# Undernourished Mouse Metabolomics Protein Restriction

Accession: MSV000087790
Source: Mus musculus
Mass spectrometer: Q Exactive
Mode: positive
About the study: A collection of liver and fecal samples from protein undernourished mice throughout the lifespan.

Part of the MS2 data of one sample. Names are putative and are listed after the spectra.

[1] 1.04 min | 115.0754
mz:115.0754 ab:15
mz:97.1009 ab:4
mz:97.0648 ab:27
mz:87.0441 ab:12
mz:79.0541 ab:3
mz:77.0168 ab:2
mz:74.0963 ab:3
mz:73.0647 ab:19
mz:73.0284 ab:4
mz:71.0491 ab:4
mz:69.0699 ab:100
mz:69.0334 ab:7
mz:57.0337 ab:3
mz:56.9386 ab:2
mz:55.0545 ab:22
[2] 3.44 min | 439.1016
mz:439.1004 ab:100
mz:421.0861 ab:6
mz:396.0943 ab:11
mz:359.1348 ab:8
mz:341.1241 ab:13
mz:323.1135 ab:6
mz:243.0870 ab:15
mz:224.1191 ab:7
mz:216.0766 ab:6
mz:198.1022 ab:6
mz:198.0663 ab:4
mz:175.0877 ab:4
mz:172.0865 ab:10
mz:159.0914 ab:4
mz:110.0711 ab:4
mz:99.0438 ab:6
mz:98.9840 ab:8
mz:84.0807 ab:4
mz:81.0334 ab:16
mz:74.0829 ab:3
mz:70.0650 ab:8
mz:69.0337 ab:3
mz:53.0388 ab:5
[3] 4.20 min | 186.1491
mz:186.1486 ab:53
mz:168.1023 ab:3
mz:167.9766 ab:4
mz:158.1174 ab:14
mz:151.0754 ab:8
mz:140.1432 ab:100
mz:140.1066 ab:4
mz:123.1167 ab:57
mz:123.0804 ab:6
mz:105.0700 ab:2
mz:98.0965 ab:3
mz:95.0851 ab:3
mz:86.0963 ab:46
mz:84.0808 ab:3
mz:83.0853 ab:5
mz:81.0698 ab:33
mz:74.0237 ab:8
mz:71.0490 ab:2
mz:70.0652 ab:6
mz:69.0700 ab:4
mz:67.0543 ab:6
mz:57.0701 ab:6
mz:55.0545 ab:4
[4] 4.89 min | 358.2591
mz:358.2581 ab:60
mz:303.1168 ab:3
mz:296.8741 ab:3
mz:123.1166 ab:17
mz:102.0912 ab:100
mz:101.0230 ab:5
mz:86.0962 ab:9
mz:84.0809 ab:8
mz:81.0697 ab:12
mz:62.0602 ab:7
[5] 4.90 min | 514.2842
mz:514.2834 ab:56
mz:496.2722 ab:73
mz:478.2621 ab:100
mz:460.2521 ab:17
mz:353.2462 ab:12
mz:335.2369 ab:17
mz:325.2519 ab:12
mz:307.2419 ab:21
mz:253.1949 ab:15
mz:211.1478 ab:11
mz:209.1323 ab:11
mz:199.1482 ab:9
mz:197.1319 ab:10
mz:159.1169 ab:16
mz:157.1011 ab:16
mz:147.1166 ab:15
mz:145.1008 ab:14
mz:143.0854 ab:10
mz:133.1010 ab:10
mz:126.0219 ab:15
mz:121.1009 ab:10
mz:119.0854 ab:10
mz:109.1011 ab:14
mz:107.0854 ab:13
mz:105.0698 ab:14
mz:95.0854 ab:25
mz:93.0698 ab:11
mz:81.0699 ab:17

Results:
1 (115.0754): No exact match. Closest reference: Mevalolactone, CC1(O)CCOC(=O)C1 ([M+H]+ 131.0703), shifted by -15.9949 (-O). (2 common, 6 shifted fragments) Formula C6H10O2, [M+H]+. Likely change: one oxygen fewer (a deoxy form). The formula is firmer than the structure.
Peak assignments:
55.0545 C4H7+ (loss of C2H4O2)
69.0334 C4H5O+ (loss of C2H6O)
69.0699 C5H9+ (loss of CH2O2)
71.0491 C4H7O+ (loss of C2H4O)
73.0647 C4H9O+ (loss of C2H2O)
79.0541 C6H7+ (loss of 2 H2O)
87.0441 C4H7O2+ (loss of C2H4)
97.0648 C6H9O+ (loss of H2O)
115.0754 precursor
2 (439.1016): Composition C17H20N4O8P+; not identified further. Class: Pteridines and derivatives. Confidence 0.99.
Peak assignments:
53.0388 C4H5+
69.0337 C4H5O+
70.0650 C4H8N+
81.0334 C5H5O+
84.0807 C5H10N+
98.9840 H4O4P+
99.0438 C5H7O2+
110.0711 C5H8N3+
159.0914 C10H11N2+
172.0865 C10H10N3+
198.0663 C11H8N3O+
198.1022 C12H12N3+
216.0766 C11H10N3O2+
341.1241 C17H17N4O4+ (loss of H3PO4)
359.1348 C17H19N4O5+ (loss of HPO3)
396.0943 C16H19N3O7P+ (loss of HNCO)
439.1004 precursor
3 (186.1491): Likely formula C10H19NO2 ([M+H]+, ion C10H20NO2+). Class: Carboxylic acids and derivatives.
Peak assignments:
57.0701 C4H9+
67.0543 C5H7+
69.0700 C5H9+
70.0652 C4H8N+
74.0237 C2H4NO2+
81.0698 C6H9+
83.0853 C6H11+
86.0963 C5H12N+
123.0804 C8H11O+ (loss of C2H9NO)
123.1167 C9H15+ (loss of CH5NO2)
140.1432 C9H18N+ (loss of CH2O2)
158.1174 C8H16NO2+ (loss of C2H4)
186.1486 precursor
Possible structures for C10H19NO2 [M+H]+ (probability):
2-aminodec-9-enoic acid, C=CCCCCCCC(N)C(=O)O: 0.14
5-pentylpyrrolidine-2-carboxylic acid, CCCCCC1CCC(C(=O)O)N1: 0.12
6-butylpiperidine-2-carboxylic acid, CCCCC1CCCC(C(=O)O)N1: 0.03
other: 0.71
4 (358.2591): Tentative composition C19H36NO5+. Confidence 0.61.
Peak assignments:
62.0602 C2H8NO+
81.0697 C6H9+
84.0809 C5H10N+
86.0962 C5H12N+
101.0230 C4H5O3+
102.0912 C5H12NO+
123.1166 C9H15+
358.2581 precursor
Possible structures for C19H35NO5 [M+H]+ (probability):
CCCCOC(=O)CCC(=O)OC1CC(C)(C)N(CCO)C(C)(C)C1 (in silico): 0.12
other: 0.88
5 (514.2842): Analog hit: a known compound | CC(CCC(=O)O)C1CCC2C3C(=O)C(O)C4CC(O)CCC4(C)C3CCC12C | [M+H]+ | delta +107.0041 | +C2H5NO2S. (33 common, 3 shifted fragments) That gives C26H43NO7S ([M+H]+). The scaffold is a hypothesis.
Peak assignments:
81.0699 C6H9+
93.0698 C7H9+
95.0854 C7H11+
105.0698 C8H9+
107.0854 C8H11+
109.1011 C8H13+
119.0854 C9H11+
121.1009 C9H13+
133.1010 C10H13+
143.0854 C11H11+
145.1008 C11H13+
147.1166 C11H15+
157.1011 C12H13+
159.1169 C12H15+
197.1319 C15H17+
199.1482 C15H19+
211.1478 C16H19+
307.2419 C23H31+
325.2519 C23H33O+
335.2369 C24H31O+
353.2462 C24H33O2+
460.2521 C26H38NO4S+ (loss of 3 H2O)
478.2621 C26H40NO5S+ (loss of 2 H2O)
496.2722 C26H42NO6S+ (loss of H2O)
514.2834 precursor
